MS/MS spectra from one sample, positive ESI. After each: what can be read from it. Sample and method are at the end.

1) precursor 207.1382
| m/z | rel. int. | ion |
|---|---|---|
| 85.065 | 235 | C5H9O+ |
| 93.070 | 130 | C7H9+ |
| 95.049 | 290 | C6H7O+ |
| 105.070 | 257 | C8H9+ |
| 107.086 | 620 | C8H11+ |
| 109.065 | 289 | C7H9O+ |
| 119.086 | 409 | C9H11+ |
| 121.101 | 211 |  |
| 123.080 | 179 | C8H11O+ |
| 131.086 | 131 | C10H11+ |
| 133.101 | 183 |  |
| 137.060 | 142 | C8H9O2+ |
| 137.096 | 191 | C9H13O+ |
| 145.101 | 139 | C11H13+ |
| 147.081 | 156 | C10H11O+ |
| 147.117 | 646 | C11H15+ |
| 149.060 | 130 | C9H9O2+ |
| 149.096 | 974 | C10H13O+ |
| 151.075 | 192 | C9H11O2+ |
| 161.096 | 266 | C11H13O+ |
| 161.133 | 170 | C12H17+ |
| 165.091 | 142 | C10H13O2+ |
| 165.128 | 401 | C11H17O+ |
| 166.086 | 298 |  |
| 171.117 | 166 | C13H15+ |
| 189.091 | 182 |  |
| 189.127 | 541 | C13H17O+ |
| 207.138 | 999 | C13H19O2+ precursor |
ID: The ion is C13H19O2+. Estimated probability 1.00. Elutes at 6.6 min.

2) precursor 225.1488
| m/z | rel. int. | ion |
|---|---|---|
| 81.070 | 53 | C6H9+ |
| 99.044 | 273 | C5H7O2+ |
| 107.086 | 121 | C8H11+ |
| 109.065 | 44 | C7H9O+ |
| 109.101 | 999 | C8H13+ |
| 119.086 | 56 | C9H11+ |
| 121.101 | 149 |  |
| 125.096 | 47 | C8H13O+ |
| 127.112 | 71 | C8H15O+ |
| 139.112 | 41 | C9H15O+ |
| 147.117 | 75 | C11H15+ |
| 149.096 | 105 | C10H13O+ |
| 161.133 | 93 | C12H17+ |
| 165.128 | 66 | C11H17O+ |
| 183.138 | 219 | C11H19O2+ |
| 189.127 | 58 | C13H17O+ |
| 207.138 | 118 | C13H19O2+ |
| 207.194 | 46 |  |
| 225.149 | 217 | C13H21O3+ precursor |
ID: Ion C13H21O3+, likely [M+H]+ of C13H20O3; structure open. Estimated probability 0.88. Elutes at 6.6 min.

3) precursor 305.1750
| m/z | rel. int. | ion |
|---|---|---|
| 83.049 | 456 | C5H7O+ |
| 95.086 | 194 | C7H11+ |
| 101.060 | 616 | C5H9O2+ |
| 107.086 | 184 | C8H11+ |
| 109.065 | 198 | C7H9O+ |
| 119.085 | 185 | C9H11+ |
| 135.080 | 156 | C9H11O+ |
| 145.101 | 196 | C11H13+ |
| 151.075 | 170 | C9H11O2+ |
| 159.117 | 152 | C12H15+ |
| 161.096 | 175 | C11H13O+ |
| 165.091 | 151 | C10H13O2+ |
| 187.111 | 165 | C13H15O+ |
| 189.091 | 203 | C12H13O2+ |
| 193.086 | 348 | C11H13O3+ |
| 203.106 | 167 | C13H15O2+ |
| 205.122 | 235 | C13H17O2+ |
| 207.138 | 257 | C13H19O2+ |
| 227.143 | 214 | C16H19O+ |
| 229.122 | 170 | C15H17O2+ |
| 231.102 | 999 | C14H15O3+ |
| 245.153 | 260 | C16H21O2+ |
| 247.133 | 193 | C15H19O3+ |
| 269.154 | 246 | C18H21O2+ |
| 273.125 | 165 |  |
| 287.131 | 242 |  |
| 287.165 | 751 | C18H23O3+ |
| 305.175 | 830 | C18H25O4+ precursor |
ID: The ion is C18H25O4+. Estimated probability 1.00. Elutes at 6.6 min.

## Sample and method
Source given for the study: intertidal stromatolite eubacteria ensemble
Instrument: Q Exactive
Study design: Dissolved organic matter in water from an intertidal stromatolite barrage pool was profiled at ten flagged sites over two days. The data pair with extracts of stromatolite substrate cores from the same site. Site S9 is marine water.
Run details: setting: stromatolite barrage pool; extract: methanol (100%); method: C18 reverse phase, positive ESI, Q Exactive; material: pool water (dissolved organic matter); site: S8
Title: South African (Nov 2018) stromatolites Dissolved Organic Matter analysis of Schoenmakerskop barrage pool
